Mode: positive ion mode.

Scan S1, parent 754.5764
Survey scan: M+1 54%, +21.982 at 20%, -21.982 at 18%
392.2931 26.1 [C20H43NO4P+], 363.2899 100.0 [C23H39O3+], 307.3001 8.0 [C21H39O+]
294.3160 18.6 [C20H40N+], 185.0772 9.4, 184.0738 69.7 [C5H15NO4P+]
163.1484 5.3 [C12H19+], 146.9819 6.5, 135.1172 10.4 [C10H15+]
121.1017 11.7 [C9H13+], 109.1017 14.4 [C8H13+], 107.0861 10.6 [C8H11+]
97.1018 6.6 [C7H13+], 97.0654 5.2 [C6H9O+], 95.0862 31.5 [C7H11+]
93.0705 14.7 [C7H9+], 83.0862 9.5 [C6H11+], 81.0706 28.6 [C6H9+]
79.0549 6.1 [C6H7+], 69.0707 11.3 [C5H9+], 67.0550 19.4 [C5H7+]
57.0708 5.5 [C4H9+]
Best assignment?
Composition C43H81NO7P+; not identified further. Class: Glycerophospholipids. (p = 1.00). Elutes at 12.8 min. CE 27.5.

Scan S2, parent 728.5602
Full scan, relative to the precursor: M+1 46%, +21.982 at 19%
392.2931 21.6 [C20H43NO4P+], 339.2899 5.8 [C21H39O3+], 337.2743 100.0 [C21H37O3+]
307.2999 7.0 [C21H39O+], 294.3160 13.5 [C20H40N+], 149.1328 4.6 [C11H17+]
135.1171 8.4 [C10H15+], 133.1015 4.4 [C10H13+], 123.1172 8.5 [C9H15+]
121.1016 9.1 [C9H13+], 109.1017 13.1 [C8H13+], 107.0860 6.9 [C8H11+]
97.1018 10.2 [C7H13+], 97.0654 5.9 [C6H9O+], 95.0862 22.0 [C7H11+]
93.0705 6.4 [C7H9+], 83.0863 13.3 [C6H11+], 81.0706 24.2 [C6H9+]
69.0707 14.4 [C5H9+], 67.0551 15.7 [C5H7+], 57.0708 4.9 [C4H9+]
55.0551 3.9
Best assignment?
Composition C41H79NO7P+; not identified further. Class: Glycerophospholipids. (p = 1.00). Elutes at 12.5 min. CE 27.5.

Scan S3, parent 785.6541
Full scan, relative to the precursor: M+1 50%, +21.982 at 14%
184.0737 100.0 [C5H15NO4P+], 125.0002 2.2, 86.0971 6.2 [C5H12N+]
Annotation?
[M+H]+ of SM 40:2;O2, C45H89N2O6P (rule-based lipid annotation). Elutes at 13.0 min. CE 27.5.

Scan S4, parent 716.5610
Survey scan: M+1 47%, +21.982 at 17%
378.2774 20.4 [C19H41NO4P+], 339.2899 100.0 [C21H39O3+], 327.2901 15.9 [C20H39O3+]
293.2846 4.9 [C20H37O+], 280.3003 11.2 [C19H38N+], 265.2530 4.2 [C18H33O+]
184.0738 72.6 [C5H15NO4P+], 135.1171 10.7 [C10H15+], 121.1016 10.5 [C9H13+]
111.1174 5.1 [C8H15+], 109.1017 7.6 [C8H13+], 97.1017 10.7 [C7H13+]
97.0653 5.1 [C6H9O+], 95.0861 17.7 [C7H11+], 93.0705 4.9 [C7H9+]
85.1019 5.5 [C6H13+], 83.0862 13.6 [C6H11+], 81.0706 13.8 [C6H9+]
71.0864 5.8 [C5H11+], 69.0707 13.2 [C5H9+], 67.0551 8.2 [C5H7+]
57.0708 8.7 [C4H9+]
Annotation?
Lipid: PC O-32:2 (C40H78NO7P, [M+H]+). Elutes at 12.6 min. CE 27.5.

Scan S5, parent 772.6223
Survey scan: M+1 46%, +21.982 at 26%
185.0771 2.5, 184.0737 100.0 [C5H15NO4P+], 167.9800 2.9
86.0971 5.1 [C5H12N+]
Best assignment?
Level 3: PC O-36:2 | C44H86NO7P | [M+H]+. Elutes at 12.5 min. CE 27.5.

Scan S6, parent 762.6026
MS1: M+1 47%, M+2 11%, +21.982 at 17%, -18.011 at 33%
184.0738 100.0 [C5H15NO4P+], 86.0971 5.3 [C5H12N+]
Annotation?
Fragments are those of a phosphatidylcholine. Mass fits PC 34:0, C42H84NO8P, as [M+H]+. Sum composition; the individual chains are not resolved. Elutes at 12.8 min. CE 27.5.

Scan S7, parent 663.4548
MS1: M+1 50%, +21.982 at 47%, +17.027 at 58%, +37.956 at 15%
611.3865 6.4, 607.3920 6.8 [C38H56O4P+ (C4H8 lost)], 555.3246 13.5
551.3299 35.3 [C34H48O4P+ (C8H16 lost)], 495.2671 100.0 [C30H40O4P+ (C12H24 lost)], 439.2044 33.0 [C26H32O4P+]
383.1406 5.4, 96.9628 3.0, 57.0708 3.4
55.0297 4.4
What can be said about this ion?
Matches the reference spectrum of Tris(2,4-di-tert-butylphenyl)phosphate. Formula C42H63O4P, ion [M+H]+, structure CC(C)(C)c1ccc(OP(=O)(Oc2ccc(C(C)(C)C)cc2C(C)(C)C)Oc2ccc(C(C)(C)C)cc2C(C)(C)C)c(C(C)(C)C)c1. Class: Organic acids and derivatives > Organic phosphoric acids and derivatives. Elutes at 13.0 min. CE 27.5.

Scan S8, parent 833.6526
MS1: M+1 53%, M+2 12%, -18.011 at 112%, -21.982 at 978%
774.5783 20.5 [C44H82NNaO6P+ (C3H9N lost)], 650.5859 100.0, 610.5946 3.7
146.9821 19.5 [C2H5NaO4P+], 96.9639 2.8, 86.0971 23.5 [C5H12N+]
Identity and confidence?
C47H91N2NaO6P+; most likely C47H91N2O6P as [M+Na]+. No structure assigned. Class: Sphingolipids. (p = 0.99). Elutes at 12.5 min. CE 27.5.

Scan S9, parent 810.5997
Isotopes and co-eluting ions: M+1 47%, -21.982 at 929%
810.5989 2.8 [precursor], 751.5260 7.8 [C41H77NaO8P+ (C3H9N lost)], 627.5334 40.7 [C39H72NaO4+ (C5H14NO4P lost)]
605.5516 22.3, 467.2545 3.8, 207.0397 5.7 [C5H13NaO5P+]
184.0738 36.1, 146.9820 100.0 [C2H5NaO4P+], 109.1017 2.8
97.1018 3.0, 95.0862 4.6 [C7H11+], 86.0971 32.6 [C5H12N+]
85.1019 2.4, 83.0862 2.9, 81.0706 3.1
71.0863 2.8, 71.0737 2.5, 57.0708 2.4
What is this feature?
Lipid PC 36:1 (C44H86NO8P, [M+Na]+); chains and positions are not fixed. This ion alone may not settle the call. (p = 0.92). Elutes at 12.8 min. CE 27.5.

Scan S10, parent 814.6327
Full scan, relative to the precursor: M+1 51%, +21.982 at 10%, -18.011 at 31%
185.0771 2.1, 184.0738 100.0 [C5H15NO4P+], 86.0971 5.7 [C5H12N+]
Best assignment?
Fragments are those of a phosphatidylcholine. Mass fits PC 38:2, C46H88NO8P, as [M+H]+. Only the total of carbons and double bonds is known. Elutes at 12.8 min. CE 27.5.

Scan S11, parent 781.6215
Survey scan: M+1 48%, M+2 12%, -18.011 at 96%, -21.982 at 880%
722.5471 27.1 [C40H78NNaO6P+ (C3H9N lost)], 598.5546 100.0 [C38H73NNaO2+ (C5H14NO4P lost)], 576.5720 2.1
558.5623 3.6, 184.0738 2.2, 146.9821 25.9 [C2H5NaO4P+]
86.0971 23.7 [C5H12N+], 71.0737 2.0
What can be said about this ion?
C43H87N2NaO6P+; most likely C43H87N2O6P as [M+Na]+. No structure assigned. Class: Sphingolipids. (p = 0.97). Elutes at 13.0 min. CE 27.5.

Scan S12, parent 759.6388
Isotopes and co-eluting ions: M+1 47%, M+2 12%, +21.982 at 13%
184.0737 100.0 [C5H15NO4P+], 125.0002 2.2, 86.0971 5.6 [C5H12N+]
Annotation?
sphingomyelin; SM 38:1;O2; C43H87N2O6P; [M+H]+. Elutes at 12.9 min. CE 27.5.

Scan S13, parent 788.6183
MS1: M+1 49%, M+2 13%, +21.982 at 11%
184.0736 100.0 [C5H15NO4P+], 86.0971 5.8 [C5H12N+]
What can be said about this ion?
Lipid PC 36:1 (C44H86NO8P, [M+H]+); chains and positions are not fixed. (p = 0.95). Elutes at 12.7 min. CE 27.5.

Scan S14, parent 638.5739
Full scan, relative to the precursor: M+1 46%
603.5361 31.7 [C39H71O4+ (H2O + NH3 lost)], 582.2473 6.5, 526.1852 5.9
339.2901 100.0 [C21H39O3+], 265.2535 9.8 [C18H33O+], 247.2426 6.2 [C18H31+]
149.1328 6.4 [C11H17+], 135.1172 13.0 [C10H15+], 123.1172 5.3 [C9H15+]
121.1016 13.3 [C9H13+], 111.1173 5.0 [C8H15+], 109.1018 7.6 [C8H13+]
97.1018 13.4 [C7H13+], 96.9636 8.3, 95.0862 16.5 [C7H11+]
83.0863 15.6 [C6H11+], 81.0707 16.5 [C6H9+], 74.0973 7.4 [C4H12N+]
71.0864 6.9 [C5H11+], 69.0707 12.1 [C5H9+], 67.0551 8.9 [C5H7+]
57.0708 8.3 [C4H9+]
Identity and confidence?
Head-group and chain ions give diacylglycerol: DG 18:1_18:1, C39H72O5, [M+NH4]+. Elutes at 13.5 min. CE 27.5.

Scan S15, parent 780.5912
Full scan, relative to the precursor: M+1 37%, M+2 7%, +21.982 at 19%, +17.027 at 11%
392.2931 24.3 [C20H43NO4P+], 389.3057 100.0 [C25H41O3+], 307.3002 9.4 [C21H39O+]
294.3159 16.3 [C20H40N+], 184.0737 13.5 [C5H15NO4P+], 146.9820 11.0
135.1171 12.2 [C10H15+], 133.1014 7.8 [C10H13+], 121.1016 17.6 [C9H13+]
119.0860 9.3 [C9H11+], 109.1017 11.4 [C8H13+], 107.0860 12.6 [C8H11+]
105.0704 11.0 [C8H9+], 95.0861 29.4 [C7H11+], 93.0705 16.2 [C7H9+]
91.0548 9.7 [C7H7+], 83.0862 11.0 [C6H11+], 81.0706 27.1 [C6H9+]
79.0550 11.0 [C6H7+], 69.0707 13.7 [C5H9+], 69.0343 6.3 [C4H5O+]
67.0551 22.4 [C5H7+]
What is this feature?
Composition C45H83NO7P+; not identified further. Class: Glycerophospholipids. (p = 1.00). Elutes at 13.2 min. CE 27.5.

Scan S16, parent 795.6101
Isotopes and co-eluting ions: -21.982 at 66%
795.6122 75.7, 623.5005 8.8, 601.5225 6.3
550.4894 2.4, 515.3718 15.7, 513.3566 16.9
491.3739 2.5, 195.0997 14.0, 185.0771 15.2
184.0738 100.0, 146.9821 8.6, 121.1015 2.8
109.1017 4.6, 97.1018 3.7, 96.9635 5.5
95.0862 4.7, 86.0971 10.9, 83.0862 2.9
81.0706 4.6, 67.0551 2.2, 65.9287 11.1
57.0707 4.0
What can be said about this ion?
No annotation. Elutes at 13.1 min. CE 27.5.

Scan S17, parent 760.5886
185.0771 8.2, 184.0737 100.0 [C5H15NO4P+], 86.0971 5.6 [C5H12N+]
Which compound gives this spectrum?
C42H83NO8P+; most likely C42H82NO8P as [M+H]+. No structure assigned. Class: Glycerophospholipids. (p = 0.94). Elutes at 13.0 min. CE 27.5.

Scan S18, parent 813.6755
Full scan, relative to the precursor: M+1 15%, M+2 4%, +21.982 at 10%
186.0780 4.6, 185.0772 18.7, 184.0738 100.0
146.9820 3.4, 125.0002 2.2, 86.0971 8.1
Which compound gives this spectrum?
No annotation. Elutes at 12.8 min. CE 27.5.

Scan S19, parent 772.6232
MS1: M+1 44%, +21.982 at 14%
184.0737 100.0 [C5H15NO4P+], 86.0971 4.9 [C5H12N+]
Which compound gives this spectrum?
Lipid PC O-36:2 (C44H86NO7P, [M+H]+); chains and positions are not fixed. (p = 0.97). Elutes at 13.4 min. CE 27.5.

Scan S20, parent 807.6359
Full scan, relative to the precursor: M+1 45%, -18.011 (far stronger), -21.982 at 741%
748.5626 23.3 [C42H80NNaO6P+ (C3H9N lost)], 743.5939 6.9, 624.5704 100.0 [C40H75NNaO2+ (C5H14NO4P lost)]
584.5778 3.4, 146.9821 22.5 [C2H5NaO4P+], 86.0971 25.2 [C5H12N+]
71.0738 2.3
Best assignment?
Lipid SM 40:2;O2 (C45H89N2O6P, [M+Na]+); chains and positions are not fixed. (p = 0.93). Elutes at 12.9 min. CE 27.5.

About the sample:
Species: Homo sapiens
Acquired on: Thermo Q Exactive Orbitrap
Preparation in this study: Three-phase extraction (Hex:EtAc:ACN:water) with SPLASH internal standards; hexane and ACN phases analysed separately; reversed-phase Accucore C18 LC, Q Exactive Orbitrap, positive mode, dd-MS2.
Run details: clinical group: healthy; extract: acetonitrile phase (polar lipids); material: adipose tissue; chromatography: Reversed phase; Thermo Accucore C18 (150 x 2.1mm,2.6um); extraction phase: ACN
Project: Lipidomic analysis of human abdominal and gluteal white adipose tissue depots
